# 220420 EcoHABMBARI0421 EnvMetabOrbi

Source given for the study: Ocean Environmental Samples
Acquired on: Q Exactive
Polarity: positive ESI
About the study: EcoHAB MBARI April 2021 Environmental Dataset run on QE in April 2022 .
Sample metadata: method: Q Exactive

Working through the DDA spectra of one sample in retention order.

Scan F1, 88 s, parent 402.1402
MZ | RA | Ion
385.116 | 408 | 
385.072 | 156 | 
384.129 | 161 | C17H22NO9+ loss of H2O
367.103 | 999 | C17H19O9+ loss of H2O + NH3
367.064 | 200 | 
349.129 | 188 | 
349.093 | 621 | C17H17O8+ loss of 2 H2O + NH3
349.054 | 188 | 
339.108 | 303 | C16H19O8+ loss of CH5NO2
339.072 | 201 | C15H15O9+ loss of C2H9NO
331.119 | 170 | 
331.083 | 304 | 
321.097 | 594 | C16H17O7+ loss of CH7NO3
321.060 | 151 | 
303.124 | 179 | 
303.087 | 393 | C16H15O6+ loss of CH9NO4
293.101 | 194 | 
285.076 | 190 | C16H13O5+ loss of CH11NO5
275.092 | 170 | C15H15O5+ loss of C2H9NO5
259.096 | 210 | C15H15O4+ loss of C2H9NO6
257.081 | 197 | C15H13O4+ loss of C2H11NO6
247.060 | 139 | 
233.082 | 150 | C13H13O4+ loss of C4H11NO6
229.086 | 171 | C14H13O3+ loss of C3H11NO7
195.123 | 751 | C8H19O5+
189.091 | 156 | C12H13O2+
184.073 | 467 | C9H12O4+•
166.086 | 271 | C9H12NO2+
159.066 | 143 | C7H11O4+
133.086 | 178 | C6H13O3+
120.081 | 396 | C8H10N+
104.107 | 176 | C5H14NO+
99.044 | 154 | C5H7O2+
97.028 | 134 | C5H5O2+
89.060 | 195 | C4H9O2+
86.097 | 159 | C5H12N+
-> Level 4: C17H24NO10+.

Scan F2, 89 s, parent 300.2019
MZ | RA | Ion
283.175 | 507 | C12H27O7+ loss of NH3
177.112 | 165 | 
133.086 | 587 | C6H13O3+ (*CCOCCOCCO)
89.060 | 999 | C4H9O2+ (*CCOCCO)
-> Best structure, with high confidence: Hexaethylene glycol, OCCOCCOCCOCCOCCOCCO (C12H26O7, [M+NH4]+).
Chance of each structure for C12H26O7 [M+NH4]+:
- Hexaethylene glycol, OCCOCCOCCOCCOCCOCCO 94%
- not listed 6%

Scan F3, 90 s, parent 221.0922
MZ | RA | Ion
221.093 | 999 | C11H13N2O3+ precursor
204.067 | 50 | 
203.120 | 79 | 
203.082 | 366 | C11H11N2O2+ loss of H2O
193.098 | 38 | C10H13N2O2+ loss of CO
177.102 | 80 | C10H13N2O+ loss of CO2
176.071 | 42 | C10H10NO2+ loss of CH3NO
175.087 | 950 | C10H11N2O+ loss of CH2O2
158.060 | 324 | C10H8NO+ loss of CH5NO2
157.077 | 81 | C10H9N2+ loss of CH2O2 + H2O
132.045 | 69 | C8H6NO+ loss of C3H7NO2
130.065 | 137 | C9H8N+ loss of C2H5NO3
104.107 | 39 | 
101.060 | 77 | C5H9O2+ loss of C6H4N2O
97.065 | 38 | C6H9O+ loss of C5H4N2O2
95.086 | 70 | C7H11+ loss of C4H2N2O3
81.070 | 52 | C6H9+ loss of C5H4N2O3
-> Composition C11H13N2O3+; not identified further.

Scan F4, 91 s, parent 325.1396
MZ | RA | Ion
325.141 | 999 | C15H21N2O6+ precursor
308.114 | 179 | C15H18NO6+ loss of NH3
308.081 | 38 | 
307.166 | 47 | 
307.129 | 417 | C15H19N2O5+ loss of H2O
307.092 | 228 | 
290.108 | 36 | 
289.118 | 114 | C15H17N2O4+ loss of 2 H2O
289.081 | 80 | 
281.113 | 33 | C13H17N2O5+ loss of C2H4O
280.120 | 64 | 
279.134 | 115 | C14H19N2O4+ loss of CH2O2
279.099 | 70 | C13H15N2O5+ loss of C2H6O
265.117 | 53 | 
265.084 | 33 | 
264.087 | 36 | C13H14NO5+ loss of C2H7NO
263.139 | 38 | C14H19N2O3+ loss of CH2O3
263.103 | 90 | C13H15N2O4+ loss of C2H6O2
262.108 | 70 | C14H16NO4+ loss of CH5NO2
261.123 | 52 | C14H17N2O3+ loss of CH2O2 + H2O
247.108 | 38 | C13H15N2O3+ loss of C2H6O3
246.113 | 42 | C14H16NO3+ loss of CH5NO3
246.076 | 36 | C13H12NO4+ loss of C2H9NO2
221.094 | 36 | 
218.117 | 44 | C13H16NO2+ loss of C2H5NO4
218.081 | 67 | C12H12NO3+ loss of C3H9NO3
206.081 | 41 | C11H12NO3+ loss of C4H9NO3
190.086 | 36 | C11H12NO2+ loss of C4H9NO4
168.066 | 59 | C8H10NO3+ loss of C7H11NO3
159.080 | 40 | C11H11O+ loss of C4H10N2O5
154.050 | 33 | C7H8NO3+ loss of C8H13NO3
152.071 | 35 | C8H10NO2+ loss of C7H11NO4
140.071 | 38 | C7H10NO2+ loss of C8H11NO4
124.076 | 47 | C7H10NO+
109.065 | 47 | C7H9O+
85.029 | 41 | C4H5O2+
-> Composition C15H21N2O6+; not identified further.

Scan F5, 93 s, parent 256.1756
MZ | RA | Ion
239.149 | 757 | C10H23O6+ loss of NH3
195.124 | 49 | C8H19O5+ (*OCCOCCOCCOCCO)
177.112 | 82 | C8H17O4+ (*CCOCCOCCOCCO)
151.097 | 64 | C6H15O4+ (*OCCOCCOCCO)
133.086 | 641 | C6H13O3+ (*CCOCCOCCO)
89.060 | 999 | C4H9O2+ (*CCOCCO)
-> Best structure, with high confidence: pentaethylene glycol, OCCOCCOCCOCCOCCO (C10H22O6, [M+NH4]+). Class: Organooxygen compounds.
Chance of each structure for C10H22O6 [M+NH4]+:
- pentaethylene glycol, OCCOCCOCCOCCOCCO 91%
- not listed 9%

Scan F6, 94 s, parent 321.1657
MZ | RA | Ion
276.108 | 365 | C11H18NO7+ loss of C2H7N
186.076 | 343 | C8H12NO4+ loss of C5H13NO3
168.066 | 297 | C8H10NO3+ loss of C5H15NO4
144.066 | 168 | C6H10NO3+ loss of C7H15NO4
138.055 | 999 | C7H8NO2+ loss of C6H17NO5
126.055 | 125 | C6H8NO2+ loss of C7H17NO5
98.060 | 43 | C5H8NO+
-> Composition C13H25N2O7+; not identified further. Class: Organooxygen compounds.

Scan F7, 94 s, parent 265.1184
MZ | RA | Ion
265.119 | 999 | C13H17N2O4+ precursor
248.129 | 18 | 
248.091 | 56 | 
247.144 | 37 | 
247.108 | 207 | C13H15N2O3+ loss of H2O
247.070 | 28 | 
237.124 | 36 | C12H17N2O3+ loss of CO
230.080 | 16 | 
229.098 | 24 | C13H13N2O2+ loss of 2 H2O
221.129 | 32 | C12H17N2O2+ loss of CO2
221.092 | 18 | C11H13N2O3+ loss of C2H4O
220.118 | 43 | 
220.097 | 28 | C12H14NO3+ loss of CH3NO
219.114 | 87 | C12H15N2O2+ loss of CH2O2
219.077 | 19 | C11H11N2O3+ loss of C2H6O
205.098 | 16 | 
204.102 | 23 | C12H14NO2+ loss of CH3NO2
203.118 | 25 | C12H15N2O+ loss of CH2O3
202.086 | 21 | C12H12NO2+ loss of CH5NO2
191.118 | 23 | C11H15N2O+ loss of C2H2O3
188.092 | 205 | C8H14NO4+ loss of C5H3N
178.086 | 14 | C10H12NO2+ loss of C3H5NO2
177.103 | 14 | C10H13N2O+ loss of C3H4O3
173.108 | 14 | C11H13N2+ loss of C2H4O4
170.081 | 96 | C8H12NO3+ loss of C5H5NO
159.081 | 15 | C11H11O+ loss of C2H6N2O3
156.012 | 17 | 
149.097 | 14 | C10H13O+ loss of C3H4N2O3
128.071 | 24 | C6H10NO2+ loss of C7H7NO2
126.055 | 97 | C6H8NO2+ loss of C7H9NO2
111.044 | 33 | C6H7O2+ loss of C7H10N2O2
107.086 | 39 | C8H11+ loss of C5H6N2O4
99.044 | 15 | C5H7O2+ loss of C8H10N2O2
95.049 | 17 | C6H7O+ loss of C7H10N2O3
84.045 | 20 | C4H6NO+ loss of C9H11NO3
83.049 | 15 | C5H7O+ loss of C8H10N2O3
-> Composition C13H17N2O4+; not identified further.

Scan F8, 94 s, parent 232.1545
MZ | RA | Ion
232.154 | 449 | C11H22NO4+ precursor
215.091 | 71 | 
197.081 | 98 | 
179.070 | 65 | 
173.081 | 201 | C8H13O4+ loss of C3H9N
169.086 | 46 | C9H13O3+ loss of C2H9NO
151.076 | 130 | C9H11O2+ loss of C2H11NO2
140.071 | 63 | 
126.055 | 50 | C6H8NO2+ loss of C5H14O2
99.044 | 165 | C5H7O2+ loss of C6H15NO2
85.029 | 999 | C4H5O2+ loss of C7H17NO2
-> acylcarnitine; CAR 4:0; C11H21NO4; [M+H]+. Branching and the place of the chain on the backbone are not determined.
